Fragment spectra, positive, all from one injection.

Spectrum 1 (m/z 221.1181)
85.0290 19 C4H5O2+
95.0861 13 C7H11+
121.0651 29 C8H9O+
135.0806 16 C9H11O+ loss of C4H6O2
137.0962 74 C9H13O+ loss of C4H4O2
161.0961 39 C11H13O+ loss of C2H4O2
163.0754 50 C10H11O2+ loss of C3H6O
179.1068 35 C11H15O2+ loss of C2H2O
203.1067 26 C13H15O2+ loss of H2O
221.1174 100 C13H17O3+ (precursor)
Call: Ion formula C13H17O3+; adduct and structure open. Estimated probability 1.00. Retention 377 s.

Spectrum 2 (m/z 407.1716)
227.1067 34 C15H15O2+
241.0856 28 C15H13O3+
255.1020 29 C16H15O3+
269.1171 36 C17H17O3+
315.1213 33
329.1385 40 C19H21O5+ loss of C2H6O3
331.1162 29
389.1589 34 C21H25O7+ loss of H2O
405.1537 40
407.1690 100 C21H27O8+ (precursor)
Call: Ion formula C21H27O8+; adduct and structure open. Estimated probability 0.96. Retention 374 s.

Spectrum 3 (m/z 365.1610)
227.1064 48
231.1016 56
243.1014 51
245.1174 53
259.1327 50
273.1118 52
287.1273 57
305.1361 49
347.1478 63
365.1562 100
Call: Not annotated. Retention 372 s.

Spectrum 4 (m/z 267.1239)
161.0962 9 C11H13O+
165.0911 9 C10H13O2+
175.0755 8 C11H11O2+ loss of C3H8O3
189.0911 16 C12H13O2+ loss of C2H6O3
207.1017 63 C12H15O3+ loss of C2H4O2
209.0962 8
235.0965 12 C13H15O4+ loss of CH4O
235.1085 9
265.1225 9
267.1221 100 C14H19O5+ (precursor)
Call: Ion formula C14H19O5+; adduct and structure open. Estimated probability 0.98. Retention 374 s.

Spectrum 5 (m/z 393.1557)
213.0909 24 C14H13O2+
227.1071 26 C15H15O2+
243.1017 25 C15H15O3+
269.1170 25 C17H17O3+
301.1067 23 C17H17O5+ loss of C3H8O3
315.1216 29 C18H19O5+ loss of C2H6O3
361.1291 24 C19H21O7+ loss of CH4O
375.1442 27 C20H23O7+ loss of H2O
377.1600 24
393.1533 100 C20H25O8+ (precursor)
Call: Tentative composition C20H25O8+. Estimated probability 0.87. Retention 370 s.

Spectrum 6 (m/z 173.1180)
95.0860 100 C7H11+ loss of C2H6O3
96.0893 7
113.0965 2
123.0807 7 C8H11O+ loss of CH6O2
141.0911 3
145.1013 3
171.1170 2
Call: Likely formula C9H16O3 ([M+H]+, ion C9H17O3+). Estimated probability 0.95. Retention 375 s.

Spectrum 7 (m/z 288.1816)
96.0813 25 C6H10N+
114.0917 100 C6H12NO+
129.0912 18 C7H13O2+
206.1178 23 C12H16NO2+ loss of C2H10O3
224.1283 48 C12H18NO3+ loss of C2H8O2
227.1067 21
228.1596 18 C12H22NO3+ loss of C2H4O2
229.1224 17
256.1543 59 C13H22NO4+ loss of CH4O
288.1794 23 C14H26NO5+ (precursor)
Call: Likely formula C14H25NO5 ([M+H]+, ion C14H26NO5+). Estimated probability 0.96. Retention 369 s.

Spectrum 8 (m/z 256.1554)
85.0290 16 C4H5O2+
107.0860 14 C8H11+
125.0964 33 C8H13O+
137.0962 31 C9H13O+
163.0754 22 C10H11O2+ loss of C3H11NO2
179.1068 26 C11H15O2+ loss of C2H7NO2
197.0962 18
197.1174 21 C11H17O3+ loss of C2H5NO
221.1173 36 C13H17O3+ loss of H2O + NH3
239.1278 100 C13H19O4+ loss of NH3
Call: Likely formula C13H18O4 ([M+NH4]+, ion C13H22NO4+). Estimated probability 0.95. Retention 376 s.

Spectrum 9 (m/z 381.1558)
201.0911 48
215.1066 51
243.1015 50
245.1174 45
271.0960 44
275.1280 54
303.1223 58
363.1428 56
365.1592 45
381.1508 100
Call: No annotation. Retention 370 s.

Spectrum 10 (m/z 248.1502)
93.0704 8 C7H9+
139.0755 67 C8H11O2+
140.0788 6
167.0704 100 C9H11O3+ loss of C2H11NO2
168.0737 10
171.1017 7 C9H15O3+ loss of C2H7NO2
187.0756 7
187.1119 6
189.0912 8
199.0966 51 C10H15O4+ loss of CH7NO
Call: Likely formula C11H18O5 ([M+NH4]+, ion C11H22NO5+). Estimated probability 0.95. Retention 375 s.

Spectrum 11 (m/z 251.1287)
149.0962 7 C10H13O+
151.0755 15 C9H11O2+
163.0755 7 C10H11O2+ loss of C4H8O2
167.0703 12 C9H11O3+ loss of C5H8O
177.0911 8 C11H13O2+ loss of C3H6O2
191.0705 14 C11H11O3+ loss of C3H8O
191.1068 12 C12H15O2+ loss of C2H4O2
193.0862 11 C11H13O3+ loss of C3H6O
233.1173 8 C14H17O3+ loss of H2O
251.1276 100 C14H19O4+ (precursor)
Call: Likely formula C14H18O4 ([M+H]+, ion C14H19O4+). Estimated probability 0.94. Retention 370 s.

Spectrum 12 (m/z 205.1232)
131.0856 3 C10H11+ loss of C3H6O2
145.0648 4 C10H9O+ loss of C3H8O
145.1012 8 C11H13+ loss of C2H4O2
147.0804 3 C10H11O+ loss of C3H6O
159.1168 5 C12H15+ loss of CH2O2
161.0961 3 C11H13O+ loss of C2H4O
177.0910 3 C11H13O2+ loss of C2H4
187.1118 7 C13H15O+ loss of H2O
203.1067 6
205.1223 100 C13H17O2+ (precursor)
Call: Ion formula C13H17O2+; adduct and structure open. Estimated probability 1.00. Retention 366 s.

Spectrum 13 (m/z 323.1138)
189.0913 16 C12H13O2+
217.0498 37 C12H9O4+
235.0606 16 C12H11O5+ loss of C4H8O2
245.1173 15 C15H17O3+ loss of CH2O4
259.0602 100 C14H11O5+ loss of C2H8O2
263.0915 17 C14H15O5+ loss of C2H4O2
277.0710 26 C14H13O6+ loss of C2H6O
291.0861 67 C15H15O6+ loss of CH4O
321.1298 15
323.1115 22 C16H19O7+ (precursor)
Call: Likely formula C16H18O7 ([M+H]+, ion C16H19O7+). Estimated probability 0.96. Retention 379 s.

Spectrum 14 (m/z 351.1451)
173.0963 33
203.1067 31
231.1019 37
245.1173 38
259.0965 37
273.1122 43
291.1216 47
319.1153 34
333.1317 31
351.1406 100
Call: No confident match or formula. Retention 374 s.

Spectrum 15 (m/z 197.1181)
93.0704 15 C7H9+
111.0808 15 C7H11O+ loss of C4H6O2
121.0651 7 C8H9O+ loss of C3H8O2
137.0598 11 C8H9O2+ loss of C3H8O
137.0962 9 C9H13O+ loss of C2H4O2
139.0754 100 C8H11O2+ loss of C3H6O
167.0703 66 C9H11O3+ loss of C2H6
169.1223 9 C10H17O2+ loss of CO
179.1067 7 C11H15O2+ loss of H2O
197.1173 12 C11H17O3+ (precursor)
Call: Ion formula C11H17O3+; adduct and structure open. Estimated probability 1.00. Retention 377 s.

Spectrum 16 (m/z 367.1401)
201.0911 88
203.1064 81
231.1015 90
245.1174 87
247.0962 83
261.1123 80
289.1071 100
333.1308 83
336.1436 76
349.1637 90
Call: Not annotated. Retention 368 s.

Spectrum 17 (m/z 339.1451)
189.0910 68 C12H13O2+
201.0911 89 C13H13O2+
219.1018 82 C13H15O3+
233.1174 72 C14H17O3+
247.0963 76 C14H15O4+ loss of C3H8O3
261.1124 94 C15H17O4+ loss of C2H6O3
279.1224 81 C15H19O5+ loss of C2H4O2
307.1157 67
320.2221 70
339.1423 100 C17H23O7+ (precursor)
Call: Likely formula C17H22O7 ([M+H]+, ion C17H23O7+). Estimated probability 0.92. Retention 368 s.

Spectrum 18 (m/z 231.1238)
93.0704 15 C7H9+
111.0808 10 C7H11O+
121.0651 9 C8H9O+
139.0754 100 C8H11O2+ loss of C3H8O3
140.0787 7
167.0704 92 C9H11O3+ loss of C2H8O2
168.0737 9
171.0805 5
171.1017 7 C9H15O3+ loss of C2H4O2
199.0965 12 C10H15O4+ loss of CH4O
Call: Likely formula C11H18O5 ([M+H]+, ion C11H19O5+). Estimated probability 0.96. Retention 376 s.
Ranked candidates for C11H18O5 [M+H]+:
- dimethyl 4-oxononanedioate, COC(=O)CCCCC(=O)CCC(=O)OC: 0.18
- not listed: 0.82

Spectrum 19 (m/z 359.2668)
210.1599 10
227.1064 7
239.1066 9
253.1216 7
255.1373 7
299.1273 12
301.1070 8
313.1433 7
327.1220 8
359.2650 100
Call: Unassigned. Retention 380 s.

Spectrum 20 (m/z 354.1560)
173.0962 24 C12H13O+
203.1066 25 C13H15O2+
215.1068 26 C14H15O2+
217.0864 25 C13H13O3+
262.1073 100 C14H16NO4+ loss of C3H8O3
275.1273 23 C16H19O4+ loss of CH5NO3
277.1070 25 C15H17O5+ loss of C2H7NO2
294.1334 40 C15H20NO5+ loss of C2H4O2
322.1283 36 C16H20NO6+ loss of CH4O
354.1546 35 C17H24NO7+ (precursor)
Call: Ion formula C17H24NO7+; adduct and structure open. Estimated probability 0.97. Retention 368 s.

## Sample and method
Listed for the study as a whole: Synechococcus, environmental samples
MS platform: Q Exactive HF-X
Preparation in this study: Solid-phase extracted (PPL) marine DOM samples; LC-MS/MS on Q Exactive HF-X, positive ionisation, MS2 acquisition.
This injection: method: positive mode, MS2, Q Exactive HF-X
Study: DOM Interlab-LCMS 2021 - lab 18
